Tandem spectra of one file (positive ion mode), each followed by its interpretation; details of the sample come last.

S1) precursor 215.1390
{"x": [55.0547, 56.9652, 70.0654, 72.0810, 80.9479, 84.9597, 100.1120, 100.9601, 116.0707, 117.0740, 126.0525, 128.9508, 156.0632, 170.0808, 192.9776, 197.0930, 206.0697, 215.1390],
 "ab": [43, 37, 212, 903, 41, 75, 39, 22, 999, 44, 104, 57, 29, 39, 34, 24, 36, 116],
 "assignment": ["C4H7+", "", "C4H8N+ pyrrolinium (proline/pyrrolidine immonium)", "C4H10N+ valine immonium", "", "", "", "", "C5H10NO2+ (C5H9NO lost)", "", "", "", "", "C8H12NO3+ (C2H7N lost)", "", "", "", "C10H19N2O3+ precursor"]}
-> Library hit: Valylproline; C10H18N2O3; [M+H]+; CC(C)C(N)C(=O)N1CCCC1C(=O)O. It comes off at 0.4 min.

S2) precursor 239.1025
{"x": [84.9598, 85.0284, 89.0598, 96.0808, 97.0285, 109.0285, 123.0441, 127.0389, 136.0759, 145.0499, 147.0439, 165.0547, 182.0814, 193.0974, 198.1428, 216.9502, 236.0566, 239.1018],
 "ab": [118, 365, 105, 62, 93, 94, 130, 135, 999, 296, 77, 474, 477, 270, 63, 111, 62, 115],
 "assignment": ["", "", "", "", "", "", "C7H7O2+", "", "C8H10NO+", "", "C9H7O2+ (C2H8N2O2 lost)", "C9H9O3+ (C2H6N2O lost)", "C9H12NO3+ (C2H3NO lost)", "C10H13N2O2+ (CH2O2 lost)", "", "", "", "C11H15N2O4+ precursor"]}
-> Tentative: Gly-Tyr (C11H14N2O4, [M+H]+), NCC(=O)NC(Cc1ccc(O)cc1)C(=O)O, or a close isomer. It comes off at 0.5 min.

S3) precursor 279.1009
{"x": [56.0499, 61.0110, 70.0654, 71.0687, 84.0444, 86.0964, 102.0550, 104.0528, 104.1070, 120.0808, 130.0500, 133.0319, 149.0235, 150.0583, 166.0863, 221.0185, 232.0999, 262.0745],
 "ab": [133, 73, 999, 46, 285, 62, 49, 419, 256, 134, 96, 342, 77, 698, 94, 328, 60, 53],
 "assignment": ["C3H6N+", "C2H5S+", "C4H8N+", "", "C4H6NO+", "C5H12N+", "C4H8NO2+", "C4H10NS+", "C5H14NO+", "C8H10N+", "C5H8NO3+", "C5H9O2S+", "C8H5O3+", "C5H12NO2S+", "C9H12NO2+", "", "", "C10H16NO5S+ (NH3 lost)"]}
-> Best structure, with high confidence: gamma-Glutamylmethionine, CSCCC(NC(=O)CCC(N)C(=O)O)C(=O)O (C10H18N2O5S, [M+H]+). Estimated probability 0.91. It comes off at 0.5 min.
Structure candidates for C10H18N2O5S [M+H]+, most likely first: 91% gamma-Glutamylmethionine, CSCCC(NC(=O)CCC(N)C(=O)O)C(=O)O | 9% other

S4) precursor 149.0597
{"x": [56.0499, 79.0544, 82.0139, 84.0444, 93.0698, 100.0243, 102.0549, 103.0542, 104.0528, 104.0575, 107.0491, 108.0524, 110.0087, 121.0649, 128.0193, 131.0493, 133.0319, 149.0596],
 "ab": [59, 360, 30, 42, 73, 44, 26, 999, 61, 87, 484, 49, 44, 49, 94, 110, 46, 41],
 "assignment": ["", "C6H7+ (C3H2O2 lost)", "", "", "C7H9+ (C2O2 lost)", "", "", "C8H7+ (CH2O2 lost)", "", "", "C7H7O+ (C2H2O lost)", "", "", "C8H9O+ (CO lost)", "", "C9H7O+ (H2O lost)", "", "C9H9O2+ precursor"]}
-> Ion C9H9O2+, likely [M+H]+ of C9H8O2; structure open. Estimated probability 0.98. It comes off at 0.5 min.

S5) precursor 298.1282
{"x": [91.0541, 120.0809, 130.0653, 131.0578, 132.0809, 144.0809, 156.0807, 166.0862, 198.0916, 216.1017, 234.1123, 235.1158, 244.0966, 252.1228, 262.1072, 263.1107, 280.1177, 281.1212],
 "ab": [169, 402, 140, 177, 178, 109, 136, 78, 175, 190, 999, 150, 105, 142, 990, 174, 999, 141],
 "assignment": ["C7H7+", "C8H10N+", "C9H8N+", "", "C9H10N+", "C10H10N+", "C11H10N+", "C9H12NO2+", "C13H12NO+", "C13H14NO2+ (CH6O4 lost)", "C13H16NO3+ (CH2O2 + H2O lost)", "", "C14H14NO3+ (3 H2O lost)", "C13H18NO4+ (CH2O2 lost)", "C14H16NO4+ (2 H2O lost)", "", "C14H18NO5+ (H2O lost)", ""]}
-> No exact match. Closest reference: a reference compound, O=CC(NC(Cc1ccccc1)C(=O)O)C(O)C(O)C(O)CO ([M+H]+ 328.1391), shifted by -30.0106 (-CH2O). Formula C14H19NO6, [M+H]+. The scaffold is a hypothesis. It comes off at 0.6 min.

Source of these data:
Organism or sample type: Mus sp.
Acquired on: Q Exactive
Sample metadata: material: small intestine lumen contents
Study: Mice GI lumen contents
Tags: Metabolomics, Mice, Mice GI contents
Accession: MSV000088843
